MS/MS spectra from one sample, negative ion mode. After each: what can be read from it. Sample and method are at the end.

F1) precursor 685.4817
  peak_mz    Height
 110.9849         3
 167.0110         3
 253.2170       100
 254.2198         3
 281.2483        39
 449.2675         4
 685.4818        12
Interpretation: Likely formula C38H71O8P ([M-H]-, ion C38H70O8P-). Observed at 0.9 min. Energy setting: 35.
Structure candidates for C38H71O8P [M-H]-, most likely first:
0.19 CCCCCCC=CCCCCCCCC(=O)OCC(COP(=O)(O)OC)OC(=O)CCCCCCCC=CCCCCCCCC
0.06 CCCCCCC=CCCCCCCCC(=O)OC(COC(=O)CCCCCCCC=CCCCCCCCC)COP(=O)(O)OC (in silico)
0.75 other

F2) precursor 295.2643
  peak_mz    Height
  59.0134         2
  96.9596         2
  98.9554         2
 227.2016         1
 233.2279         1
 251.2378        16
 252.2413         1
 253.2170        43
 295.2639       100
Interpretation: Assigned ions: 253.2170 C16H29O2-, 251.2378 C17H31O-. Likely formula C19H36O2 ([M-H]-, ion C19H35O2-). Observed at 1.1 min. Energy setting: 35.

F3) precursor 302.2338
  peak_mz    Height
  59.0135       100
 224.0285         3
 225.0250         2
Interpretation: Tentative composition C16H32NO4-. Observed at 1.2 min. Energy setting: 35.

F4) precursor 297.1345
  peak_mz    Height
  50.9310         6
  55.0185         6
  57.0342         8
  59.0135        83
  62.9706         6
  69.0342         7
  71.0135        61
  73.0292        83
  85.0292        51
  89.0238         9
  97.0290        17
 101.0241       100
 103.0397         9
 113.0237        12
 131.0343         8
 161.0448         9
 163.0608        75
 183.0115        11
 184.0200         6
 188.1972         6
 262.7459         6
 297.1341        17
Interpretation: Composition C15H21O6-; not identified further. Observed at 1.3 min. Energy setting: 35.

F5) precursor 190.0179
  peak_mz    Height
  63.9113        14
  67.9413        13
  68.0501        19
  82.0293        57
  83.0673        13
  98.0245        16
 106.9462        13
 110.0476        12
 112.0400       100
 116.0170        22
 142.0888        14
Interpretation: Main product ions: 116.0170 C4H6NOS-, 112.0400 C5H6NO2-, 82.0293 C4H4NO-. Likely formula C6H9NO4S ([M-H]-, ion C6H8NO4S-). Likely class: Carboxylic acids and derivatives. Observed at 2.3 min. Energy setting: 35.
Structure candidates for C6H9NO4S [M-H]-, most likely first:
0.09 O=C(O)C(CS)NC(=O)C1CO1 (in silico)
0.05 2-methyl-1,3-thiazolidine-2,4-dicarboxylic acid, CC1(C(=O)O)NC(C(=O)O)CS1
0.03 2-(2-hydroxyacetyl)-1,3-thiazolidine-4-carboxylic acid, O=C(O)C1CSC(C(=O)CO)N1
0.03 O=C(O)C1CSC(CO)C(=O)N1 (in silico)
0.80 other

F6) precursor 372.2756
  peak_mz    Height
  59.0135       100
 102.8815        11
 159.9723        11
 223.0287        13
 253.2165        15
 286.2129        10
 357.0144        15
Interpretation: Composition C20H38NO5-; not identified further. Observed at 1.1 min. Energy setting: 35.

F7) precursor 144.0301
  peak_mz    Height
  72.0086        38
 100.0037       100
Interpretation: Composition C5H6NO4-; not identified further. Observed at 2.3 min. Energy setting: 35.

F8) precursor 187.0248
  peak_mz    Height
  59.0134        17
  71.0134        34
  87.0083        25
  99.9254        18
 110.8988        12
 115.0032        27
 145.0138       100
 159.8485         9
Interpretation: Fragments: 145.0138 C5H5O5-, 71.0134 C3H3O2-. Composition C7H7O6-; not identified further. Observed at 1.5 min. Energy setting: 35.

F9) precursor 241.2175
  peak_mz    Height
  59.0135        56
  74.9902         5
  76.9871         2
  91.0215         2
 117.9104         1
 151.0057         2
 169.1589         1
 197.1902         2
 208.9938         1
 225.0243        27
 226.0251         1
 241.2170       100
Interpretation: Likely formula C15H30O2 ([M-H]-, ion C15H29O2-). Likely class: Fatty Acyls. Observed at 1.1 min. Energy setting: 35.
Structure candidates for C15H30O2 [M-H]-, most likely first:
0.20 Methyl tetradecanoate, CCCCCCCCCCCCCC(=O)OC
0.15 Isopropyl dodecanoate, CCCCCCCCCCCC(=O)OC(C)C
0.09 propionyl dodecanoate, CCCCCCCCCCCC(=O)OCCC
0.08 Tridecyl acetate, CCCCCCCCCCCCCOC(C)=O
0.05 10-methyldodecyl acetate, CCC(C)CCCCCCCCCOC(C)=O
0.43 other

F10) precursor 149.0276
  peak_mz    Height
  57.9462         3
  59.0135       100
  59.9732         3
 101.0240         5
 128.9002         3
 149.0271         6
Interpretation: Likely formula C5H10O3S ([M-H]-, ion C5H9O3S-). Observed at 1.4 min. Energy setting: 35.

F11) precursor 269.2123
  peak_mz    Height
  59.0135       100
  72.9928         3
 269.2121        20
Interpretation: Composition C16H29O3-; not identified further. Observed at 1.1 min. Energy setting: 35.

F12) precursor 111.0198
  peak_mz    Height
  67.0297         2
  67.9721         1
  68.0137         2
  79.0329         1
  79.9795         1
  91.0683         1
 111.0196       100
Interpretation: Likely formula C4H4N2O2 ([M-H]-, ion C4H3N2O2-). Observed at 1.7 min. Energy setting: 35.
Structure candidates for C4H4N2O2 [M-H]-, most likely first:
0.45 Uracil, O=c1cc[nH]c(=O)[nH]1
0.04 4-methanimidoyl-3H-1,3-oxazol-2-one, N=Cc1coc(=O)[nH]1
0.51 other

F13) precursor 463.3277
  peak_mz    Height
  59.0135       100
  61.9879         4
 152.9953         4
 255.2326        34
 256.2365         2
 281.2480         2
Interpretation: Composition C24H47O8-; not identified further. Another ion of the same compound would help confirm this. Observed at 1.2 min. Energy setting: 35.

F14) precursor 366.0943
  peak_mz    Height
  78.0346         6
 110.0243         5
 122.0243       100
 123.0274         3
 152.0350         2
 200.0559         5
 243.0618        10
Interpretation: Assigned ions: 243.0618 C9H11N2O6-, 122.0243 C6H4NO2-. Formula C15H17N3O8 ([M-H]-), rings plus double bonds: 9. No structure assigned. Observed at 2.4 min. Energy setting: 35.

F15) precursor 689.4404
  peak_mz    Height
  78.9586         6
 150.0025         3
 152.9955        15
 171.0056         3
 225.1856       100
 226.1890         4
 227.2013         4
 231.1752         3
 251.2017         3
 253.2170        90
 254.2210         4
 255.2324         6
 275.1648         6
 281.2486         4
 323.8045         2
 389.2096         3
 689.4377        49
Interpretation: Main product ions: 253.2170 C16H29O2-, 225.1856 C14H25O2-, 152.9955 C3H6O5P-. PG 14:1_16:1, C36H67O10P, [M-H]-; phosphatidylglycerol (or its isomer BMP) by its class-specific fragments. Observed at 1.0 min. Energy setting: 35.

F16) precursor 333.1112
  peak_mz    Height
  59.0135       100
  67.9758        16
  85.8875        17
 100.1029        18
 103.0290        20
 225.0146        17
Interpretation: Likely formula C15H22O6 ([M+Cl]-, ion C15H22ClO6-). Another ion of the same compound would help confirm this. Observed at 1.3 min. Energy setting: 35.

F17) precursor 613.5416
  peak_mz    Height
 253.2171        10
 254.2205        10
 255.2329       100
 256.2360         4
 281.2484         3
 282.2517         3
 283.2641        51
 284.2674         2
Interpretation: Composition C37H73O6-; not identified further. Observed at 1.1 min. Energy setting: 35.

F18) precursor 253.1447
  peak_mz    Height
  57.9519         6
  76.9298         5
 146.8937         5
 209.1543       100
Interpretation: Composition C14H21O4-; not identified further. Observed at 1.3 min. Energy setting: 35.
Structure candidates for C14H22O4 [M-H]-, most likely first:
0.12 C=C1C(=O)OC(CCCCCCCC)C1C(=O)O
0.88 other

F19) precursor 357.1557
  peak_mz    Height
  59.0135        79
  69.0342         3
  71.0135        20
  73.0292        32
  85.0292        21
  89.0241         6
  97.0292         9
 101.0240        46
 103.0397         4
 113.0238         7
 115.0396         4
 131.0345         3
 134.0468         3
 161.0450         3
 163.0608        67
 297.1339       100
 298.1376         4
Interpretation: Assigned ions: 297.1339 C15H21O6-, 59.0135 C2H3O2-. Composition C17H25O8-; not identified further. Observed at 1.3 min. Energy setting: 35.

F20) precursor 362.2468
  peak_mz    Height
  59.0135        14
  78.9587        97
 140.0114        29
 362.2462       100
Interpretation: Fragment formulas: 140.0114 C2H7NO4P-, 78.9587 O3P-. Composition C18H37NO4P-; not identified further. Observed at 1.3 min. Energy setting: 35.

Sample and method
Species: Vibrio cholerae
Mass spectrometer: Thermo Fusion Orbitrap
Sample: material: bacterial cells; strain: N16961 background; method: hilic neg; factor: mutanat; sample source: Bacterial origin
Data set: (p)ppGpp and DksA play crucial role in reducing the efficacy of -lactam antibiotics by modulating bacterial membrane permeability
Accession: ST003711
